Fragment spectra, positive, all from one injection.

add_spectrum(spectrum="S1", selected_ion_mz=398.2154, precursor_charge="1+", mz=[110.071, 122.071, 136.062, 156.077, 167.093, 178.061, 195.088, 250.094, 363.178, 398.215], intensity=[999, 228, 246, 341, 365, 421, 884, 326, 508, 494], annotation=["C5H8N3+", "C6H8N3+", "C5H6N5+", "C6H10N3O2+", "C7H11N4O+", "C8H8N3O2+", "C8H11N4O2+", "C10H12N5O3+", "C16H23N6O4+ loss of H2O + NH3", "C16H28N7O5+ (precursor)"])
ID: Likely formula C16H27N7O5 ([M+H]+, ion C16H28N7O5+). RT 0.3 min.

add_spectrum(spectrum="S2", selected_ion_mz=468.2426, precursor_charge="1+", mz=[70.065, 72.081, 84.081, 86.097, 110.071, 120.081, 129.102, 256.091, 355.159, 468.243], intensity=[806, 636, 433, 636, 250, 275, 461, 265, 778, 999], annotation=["C4H8N+", "C4H10N+", "C5H10N+", "C5H12N+", "C5H8N3+", "C8H10N+", "", "C8H15N3NaO5+", "C13H24N4NaO6+", "C19H35N5NaO7+ (precursor)"])
ID: Likely formula C19H35N5O7 ([M+Na]+, ion C19H35N5NaO7+). This ion alone may not settle the call. RT 2.2 min.

add_spectrum(spectrum="S3", selected_ion_mz=637.2824, precursor_charge="1+", mz=[70.065, 72.081, 84.045, 86.097, 110.071, 120.081, 201.123, 229.119, 244.093, 277.118], intensity=[604, 198, 124, 447, 116, 999, 125, 159, 115, 154], annotation=["C4H8N+", "C4H10N+", "C4H6NO+", "C5H12N+", "C5H8N3+", "C8H10N+", "C9H17N2O3+", "", "C9H14N3O5+", "C14H17N2O4+"])
ID: The ion is C28H41N6O11+. RT 2.6 min.

add_spectrum(spectrum="S4", selected_ion_mz=434.2600, precursor_charge="1+", mz=[70.065, 84.081, 86.097, 110.072, 120.081, 129.102, 352.231, 370.241, 416.250, 434.258], intensity=[619, 412, 999, 303, 339, 351, 278, 266, 382, 360], annotation=["C4H8N+", "C5H10N+", "C5H12N+", "", "C8H10N+", "", "C23H29FN2+•", "", "C27H31FN3+ loss of H2O", "C27H33FN3O+ (precursor)"])
ID: Formula only (level 4): C27H32FN3O, [M+H]+. RT 3.8 min.

add_spectrum(spectrum="S5", selected_ion_mz=504.2752, precursor_charge="1+", mz=[70.065, 72.081, 84.045, 84.081, 86.097, 110.071, 120.081, 129.102, 148.004, 486.264], intensity=[768, 370, 145, 395, 999, 357, 284, 440, 976, 441], annotation=["C4H8N+", "C4H10N+", "C4H6NO+", "C5H10N+", "C5H12N+", "", "C8H10N+", "", "", "C26H41NNaO4S+ loss of H2O"])
ID: The ion is C26H43NNaO5S+. This ion alone may not settle the call. RT 4.1 min.

add_spectrum(spectrum="S6", selected_ion_mz=537.3531, precursor_charge="1+", mz=[70.065, 84.045, 86.096, 129.066, 130.050, 147.077, 209.132, 319.242, 337.253, 483.322], intensity=[196, 225, 337, 570, 779, 999, 148, 399, 651, 454], annotation=["", "C4H6NO+", "", "C5H9N2O2+", "C5H8NO3+", "C5H11N2O3+", "C16H17+", "", "", "C29H43N2O4+ loss of 3 H2O"])
ID: Tentative: Gln-CA (C29H48N2O7, [M+H]+), CC(CCC(=O)NC(CCC(N)=O)C(=O)O)C1CCC2C3C(O)CC4CC(O)CCC4(C)C3CC(O)C12C, or a close isomer. RT 4.3 min.

add_spectrum(spectrum="S7", selected_ion_mz=277.2162, precursor_charge="1+", mz=[67.055, 79.054, 81.070, 93.070, 95.086, 107.086, 135.117, 147.117, 149.133, 277.217], intensity=[272, 265, 488, 519, 252, 351, 353, 300, 135, 999], annotation=["C5H7+", "C6H7+", "C6H9+", "C7H9+", "C7H11+", "C8H11+", "C10H15+", "C11H15+", "C11H17+", "C18H29O2+ (precursor)"])
ID: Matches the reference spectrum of FA 18:3;O: C18H30O3, ion [M+H-H2O]+. RT 4.4 min.

add_spectrum(spectrum="S8", selected_ion_mz=183.1167, precursor_charge="1+", mz=[113.964, 141.070, 142.078, 153.070, 155.086, 167.086, 168.094, 169.100, 181.101, 183.117], intensity=[27, 25, 14, 35, 110, 56, 168, 22, 63, 999], annotation=["", "C11H9+ loss of C3H6", "", "C12H9+ loss of C2H6", "C12H11+ loss of C2H4", "C13H11+ loss of CH4", "C13H12+•", "", "", "C14H15+ (precursor)"])
ID: The ion is C14H15+. RT 4.6 min.

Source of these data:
Organism: Mus musculus
MS platform: Q Exactive
Extract: methanol-water (1:1)
Method: reverse phase C18, positive ESI, Q Exactive
Title: ABX 3D Mouse Plates 1-16
